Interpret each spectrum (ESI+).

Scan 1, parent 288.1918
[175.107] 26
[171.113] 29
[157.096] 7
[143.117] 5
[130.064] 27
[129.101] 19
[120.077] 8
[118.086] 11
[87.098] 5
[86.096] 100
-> Assigned ions: 175.107 C7H15N2O3+, 171.113 C8H15N2O2+, 130.064 C9H8N+, 129.101 C6H13N2O+, 118.086 C5H12NO2+, 86.096 C5H12N+. C13H26N3O4+; most likely C13H25N3O4 as [M+H]+. No structure assigned. Estimated probability 0.96. Eluted at 2.1 min.
Structure candidates for C13H25N3O4 [M+H]+, most likely first: Gly-Val-Leu, CC(C)CC(NC(=O)C(NC(=O)CN)C(C)C)C(=O)O: 10%; Gly-Leu-Val, CC(C)CC(NC(=O)CN)C(=O)NC(C(=O)O)C(C)C: 8%; Leu-Gly-Val, CC(C)CC(N)C(=O)NCC(=O)NC(C(=O)O)C(C)C: 7%; Gly-Ile-Val, CCC(C)C(NC(=O)CN)C(=O)NC(C(=O)O)C(C)C: 6%; Gly-Val-Ile, CCC(C)C(NC(=O)C(NC(=O)CN)C(C)C)C(=O)O: 5%; something else: 64%

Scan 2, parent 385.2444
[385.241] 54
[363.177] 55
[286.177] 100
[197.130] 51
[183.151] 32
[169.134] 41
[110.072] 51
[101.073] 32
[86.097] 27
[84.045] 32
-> C18H33N4O5+; most likely C18H32N4O5 as [M+H]+. No structure assigned. Estimated probability 0.92. Eluted at 2.1 min.
Structure candidates for C18H32N4O5 [M+H]+, most likely first: CC(C)CC(NC(=O)C1CCCN1C(=O)C(N)C(C)C)C(=O)NCC(=O)O (in silico): 15%; CCC(C)C(NC(=O)C1CCCN1C(=O)C(N)C(C)C)C(=O)NCC(=O)O (in silico): 4%; something else: 81%

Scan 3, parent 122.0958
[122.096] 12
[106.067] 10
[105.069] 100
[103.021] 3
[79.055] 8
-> Ion formula C8H12N+; adduct and structure open. Class: Benzene and substituted derivatives. Estimated probability 1.00. Eluted at 2.1 min.

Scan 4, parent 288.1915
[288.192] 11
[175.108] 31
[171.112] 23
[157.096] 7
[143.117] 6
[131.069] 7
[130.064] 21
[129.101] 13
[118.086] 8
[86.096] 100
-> C13H26N3O4+; most likely C13H25N3O4 as [M+H]+. No structure assigned. Estimated probability 0.97. Eluted at 2.1 min.
Structure candidates for C13H25N3O4 [M+H]+, most likely first: Gly-Val-Leu, CC(C)CC(NC(=O)C(NC(=O)CN)C(C)C)C(=O)O: 10%; Gly-Leu-Val, CC(C)CC(NC(=O)CN)C(=O)NC(C(=O)O)C(C)C: 8%; Leu-Gly-Val, CC(C)CC(N)C(=O)NCC(=O)NC(C(=O)O)C(C)C: 7%; Gly-Ile-Val, CCC(C)C(NC(=O)CN)C(=O)NC(C(=O)O)C(C)C: 6%; Gly-Val-Ile, CCC(C)C(NC(=O)C(NC(=O)CN)C(C)C)C(=O)O: 5%; something else: 64%

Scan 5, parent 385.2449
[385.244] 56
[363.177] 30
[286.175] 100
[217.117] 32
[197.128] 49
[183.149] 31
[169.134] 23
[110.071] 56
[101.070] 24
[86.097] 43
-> C18H33N4O5+; most likely C18H32N4O5 as [M+H]+. No structure assigned. Estimated probability 0.90. Eluted at 2.1 min.
Structure candidates for C18H32N4O5 [M+H]+, most likely first: CC(C)CC(NC(=O)C1CCCN1C(=O)C(N)C(C)C)C(=O)NCC(=O)O (in silico): 15%; CCC(C)C(NC(=O)C1CCCN1C(=O)C(N)C(C)C)C(=O)NCC(=O)O (in silico): 4%; something else: 81%

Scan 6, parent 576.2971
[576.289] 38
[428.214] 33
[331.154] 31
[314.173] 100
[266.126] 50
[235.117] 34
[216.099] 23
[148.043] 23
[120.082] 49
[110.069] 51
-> Not annotated. Eluted at 2.1 min.

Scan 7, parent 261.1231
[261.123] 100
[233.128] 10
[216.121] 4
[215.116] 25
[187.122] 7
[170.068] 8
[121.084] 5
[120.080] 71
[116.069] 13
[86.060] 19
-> Main product ions: 215.116 C13H15N2O+, 120.080 C8H10N+. Ion formula C14H17N2O3+; adduct and structure open. Estimated probability 1.00. Eluted at 2.3 min.

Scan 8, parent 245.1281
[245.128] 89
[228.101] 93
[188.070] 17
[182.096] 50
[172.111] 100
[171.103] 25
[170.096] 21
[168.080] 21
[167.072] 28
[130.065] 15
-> Fragments: 228.101 C14H14NO2+, 188.070 C11H10NO2+, 182.096 C13H12N+, 172.111 C12H14N+, 170.096 C12H12N+, 168.080 C12H10N+. Ion formula C14H17N2O2+; adduct and structure open. Class: Harmala alkaloids. Estimated probability 1.00. Eluted at 2.3 min.

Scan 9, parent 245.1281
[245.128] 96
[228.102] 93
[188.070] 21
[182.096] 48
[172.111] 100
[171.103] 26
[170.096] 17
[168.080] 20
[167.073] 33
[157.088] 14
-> Assigned ions: 228.102 C14H14NO2+, 188.070 C11H10NO2+, 182.096 C13H12N+, 172.111 C12H14N+. Ion formula C14H17N2O2+; adduct and structure open. Estimated probability 1.00. Eluted at 2.3 min.

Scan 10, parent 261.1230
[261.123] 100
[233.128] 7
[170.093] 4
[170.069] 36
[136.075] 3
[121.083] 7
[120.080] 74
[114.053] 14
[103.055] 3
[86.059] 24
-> Main product ions: 233.128 C13H17N2O2+, 120.080 C8H10N+, 103.055 C8H7+. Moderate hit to cyclo(Phe-4-Hyp), O=C1NC(Cc2ccccc2)C(=O)N2CC(O)CC12; C14H16N2O3 as [M+H]+. The formula is firmer than the structure. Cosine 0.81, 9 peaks. Eluted at 2.3 min.

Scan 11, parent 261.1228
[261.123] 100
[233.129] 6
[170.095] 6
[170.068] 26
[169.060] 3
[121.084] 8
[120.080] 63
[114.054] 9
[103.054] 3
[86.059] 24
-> The precursor loses CO (carbon monoxide) to 233.129. Marker ions: 120.080 phenylalanine immonium. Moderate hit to cyclo(Phe-4-Hyp), O=C1NC(Cc2ccccc2)C(=O)N2CC(O)CC12; C14H16N2O3 as [M+H]+. The formula is firmer than the structure. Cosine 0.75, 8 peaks. Eluted at 2.3 min.

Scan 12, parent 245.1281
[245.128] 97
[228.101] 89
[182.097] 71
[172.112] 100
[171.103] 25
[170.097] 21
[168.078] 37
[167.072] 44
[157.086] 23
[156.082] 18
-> Peaks explained: 228.101 C14H14NO2+, 172.112 C12H14N+. Ion formula C14H17N2O2+; adduct and structure open. Estimated probability 0.95. Eluted at 2.3 min.

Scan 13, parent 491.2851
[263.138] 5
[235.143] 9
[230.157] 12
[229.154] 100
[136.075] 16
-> Ion formula C25H39N4O6+; adduct and structure open. Class: Carboxylic acids and derivatives. Estimated probability 0.99. Eluted at 2.5 min.

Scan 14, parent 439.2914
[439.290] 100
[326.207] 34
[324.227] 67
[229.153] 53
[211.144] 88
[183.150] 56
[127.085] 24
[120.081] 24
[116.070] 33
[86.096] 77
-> C22H39N4O5+; most likely C22H38N4O5 as [M+H]+. No structure assigned. Estimated probability 0.94. Eluted at 2.6 min.

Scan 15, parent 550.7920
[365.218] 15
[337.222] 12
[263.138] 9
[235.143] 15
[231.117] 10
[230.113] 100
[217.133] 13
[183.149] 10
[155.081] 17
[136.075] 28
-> Unassigned. Eluted at 2.7 min.

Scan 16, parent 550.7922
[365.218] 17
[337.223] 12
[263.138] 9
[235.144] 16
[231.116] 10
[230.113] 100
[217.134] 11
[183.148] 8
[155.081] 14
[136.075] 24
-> Unknown. Eluted at 2.7 min.

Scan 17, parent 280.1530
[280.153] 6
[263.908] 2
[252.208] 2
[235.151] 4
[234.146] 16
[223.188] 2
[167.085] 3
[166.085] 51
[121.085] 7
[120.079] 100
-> Ion formula C15H22NO4+; adduct and structure open. Estimated probability 1.00. Eluted at 3.0 min.

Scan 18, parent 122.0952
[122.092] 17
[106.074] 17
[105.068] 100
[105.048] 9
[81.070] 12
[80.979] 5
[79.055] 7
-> Assigned ions: 105.068 C8H9+, 81.070 C6H9+. Ion formula C8H12N+; adduct and structure open. Estimated probability 1.00. Eluted at 3.0 min.

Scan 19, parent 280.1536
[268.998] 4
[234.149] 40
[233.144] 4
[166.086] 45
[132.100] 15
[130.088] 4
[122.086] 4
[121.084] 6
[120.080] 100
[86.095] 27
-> Ion formula C15H22NO4+; adduct and structure open. Estimated probability 1.00. Eluted at 3.1 min.

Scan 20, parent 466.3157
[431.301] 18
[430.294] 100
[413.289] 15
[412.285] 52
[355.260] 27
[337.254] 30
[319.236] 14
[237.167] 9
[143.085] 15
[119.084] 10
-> Level 3: C26H43NO6 | [M+H]+ | glycohyocholic acid or isomer | CC(CCC(=O)NCC(=O)O)C1CCC2C3C(O)C(O)C4CC(O)CCC4(C)C3CCC12C. Eluted at 3.1 min.

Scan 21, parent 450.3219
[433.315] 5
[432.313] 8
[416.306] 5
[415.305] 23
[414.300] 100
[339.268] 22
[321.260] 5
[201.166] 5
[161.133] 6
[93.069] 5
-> Formula C26H43NO5, ion [M+H]+. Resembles Glycoursodeoxycholic acid (CC(CCC(=O)NCC(=O)O)C1CCC2C3C(O)CC4CC(O)CCC4(C)C3CCC12C) but not peak for peak; possibly an isomer. The spectrum does not separate it from Glycohyodeoxycholic acid (CC(CCC(=O)NCC(=O)O)C1CCC2C3CC(O)C4CC(O)CCC4(C)C3CCC12C). Eluted at 3.2 min.

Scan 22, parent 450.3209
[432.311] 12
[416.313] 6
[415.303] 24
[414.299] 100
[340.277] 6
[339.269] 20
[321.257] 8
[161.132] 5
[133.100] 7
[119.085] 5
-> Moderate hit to Glycoursodeoxycholic acid, CC(CCC(=O)NCC(=O)O)C1CCC2C3C(O)CC4CC(O)CCC4(C)C3CCC12C; C26H43NO5 as [M+H]+. The formula is firmer than the structure. Ambiguous: Glycohyodeoxycholic acid (CC(CCC(=O)NCC(=O)O)C1CCC2C3CC(O)C4CC(O)CCC4(C)C3CCC12C) fits too. Eluted at 3.2 min.

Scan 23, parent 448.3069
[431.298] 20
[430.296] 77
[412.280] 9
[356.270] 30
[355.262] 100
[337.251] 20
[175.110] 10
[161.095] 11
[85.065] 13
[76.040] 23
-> Assigned ions: 430.296 C26H40NO4+, 355.262 C24H35O2+, 337.251 C24H33O+, 161.095 C11H13O+, 85.065 C5H9O+, 76.040 C2H6NO2+. C26H42NO5+; most likely C26H41NO5 as [M+H]+. No structure assigned. Class: Steroids and steroid derivatives. Estimated probability 0.95. Eluted at 3.3 min.
Structure candidates for C26H41NO5 [M+H]+, most likely first: 7-oxo-glycolithocholate, CC(CCC(=O)NCC(=O)O)C1CCC2C3C(=O)CC4CC(O)CCC4(C)C3CCC12C: 13%; CC(CCC(=O)NCC(=O)O)C1CCC2C3CC(=O)C4CC(O)CCC4(C)C3CCC12C (in silico): 4%; something else: 83%

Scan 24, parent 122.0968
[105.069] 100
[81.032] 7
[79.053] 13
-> Fragment formulas: 105.069 C8H9+, 79.053 C6H7+. Ion formula C8H12N+; adduct and structure open. Estimated probability 1.00. Eluted at 3.7 min.

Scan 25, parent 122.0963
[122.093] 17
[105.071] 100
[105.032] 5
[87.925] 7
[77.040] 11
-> Ion formula C8H12N+; adduct and structure open. Estimated probability 1.00. Eluted at 4.3 min.

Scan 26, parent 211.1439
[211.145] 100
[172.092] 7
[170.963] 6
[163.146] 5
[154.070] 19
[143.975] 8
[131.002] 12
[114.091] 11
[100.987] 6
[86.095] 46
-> No confident match or formula. Eluted at 4.3 min.

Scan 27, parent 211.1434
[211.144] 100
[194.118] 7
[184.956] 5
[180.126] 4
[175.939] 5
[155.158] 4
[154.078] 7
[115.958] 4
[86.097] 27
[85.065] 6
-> Assigned ions: 194.118 C11H16NO2+, 86.097 C5H12N+, 85.065 C5H9O+. C11H19N2O2+; most likely C11H18N2O2 as [M+H]+. No structure assigned. Estimated probability 0.92. Eluted at 4.8 min.

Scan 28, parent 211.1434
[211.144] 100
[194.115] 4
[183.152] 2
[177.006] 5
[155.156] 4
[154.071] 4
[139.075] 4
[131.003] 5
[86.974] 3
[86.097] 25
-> Assigned ions: 139.075 C8H11O2+, 86.097 C5H12N+. C11H19N2O2+; most likely C11H18N2O2 as [M+H]+. No structure assigned. Estimated probability 0.95. Eluted at 5.0 min.
Structure candidates for C11H18N2O2 [M+H]+, most likely first: Cyclo(proline-leucine), CC(C)CC1NC(=O)C2CCCN2C1=O: 37%; something else: 63%

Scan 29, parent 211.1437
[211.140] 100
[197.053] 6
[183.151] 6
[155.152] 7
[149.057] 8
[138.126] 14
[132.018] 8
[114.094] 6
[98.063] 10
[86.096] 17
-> Unknown. Eluted at 5.0 min.

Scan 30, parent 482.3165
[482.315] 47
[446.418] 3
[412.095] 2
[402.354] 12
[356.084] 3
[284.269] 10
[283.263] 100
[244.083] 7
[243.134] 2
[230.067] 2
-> No confident match or formula. Eluted at 5.2 min.

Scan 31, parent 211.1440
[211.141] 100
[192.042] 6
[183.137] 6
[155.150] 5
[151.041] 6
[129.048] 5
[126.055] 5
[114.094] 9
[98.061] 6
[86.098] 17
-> No confident match or formula. Eluted at 5.3 min.

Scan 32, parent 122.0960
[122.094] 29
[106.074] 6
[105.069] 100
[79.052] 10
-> Ion formula C8H12N+; adduct and structure open. Estimated probability 1.00. Eluted at 5.9 min.

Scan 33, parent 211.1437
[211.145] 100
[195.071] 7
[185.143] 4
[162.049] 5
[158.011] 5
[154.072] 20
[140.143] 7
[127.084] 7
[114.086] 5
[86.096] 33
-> C11H19N2O2+; most likely C11H18N2O2 as [M+H]+. No structure assigned. Estimated probability 0.98. Eluted at 5.9 min.
Structure candidates for C11H18N2O2 [M+H]+, most likely first: Cyclo(proline-leucine), CC(C)CC1NC(=O)C2CCCN2C1=O: 37%; something else: 63%

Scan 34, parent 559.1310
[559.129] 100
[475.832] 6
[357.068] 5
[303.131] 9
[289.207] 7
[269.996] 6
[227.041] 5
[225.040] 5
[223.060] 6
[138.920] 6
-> Not annotated. Eluted at 6.7 min.

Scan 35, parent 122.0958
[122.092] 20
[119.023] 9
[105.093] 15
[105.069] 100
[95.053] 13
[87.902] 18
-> Ion formula C8H12N+; adduct and structure open. Estimated probability 1.00. Eluted at 6.9 min.

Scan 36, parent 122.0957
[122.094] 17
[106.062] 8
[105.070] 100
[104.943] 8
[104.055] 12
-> Ion formula C8H12N+; adduct and structure open. Estimated probability 1.00. Eluted at 6.9 min.

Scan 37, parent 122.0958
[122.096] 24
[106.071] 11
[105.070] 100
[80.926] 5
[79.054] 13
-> Ion formula C8H12N+; adduct and structure open. Class: Benzene and substituted derivatives. Estimated probability 1.00. Eluted at 7.0 min.

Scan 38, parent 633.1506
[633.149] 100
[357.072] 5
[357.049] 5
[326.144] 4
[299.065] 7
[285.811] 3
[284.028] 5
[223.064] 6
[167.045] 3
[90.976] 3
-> Not annotated. Eluted at 7.4 min.

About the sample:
Source given for the study: Homo sapiens
MS platform: maXis
Extract: SPE, 100% methanol elution
Setting: anaerobic
Method: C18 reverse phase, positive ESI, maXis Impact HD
Strain: Propionibacterium acnes HL036PA2
Medium: reinforced clostridial medium
Material: culture supernatant
Study: HMP cultures full set
Accession: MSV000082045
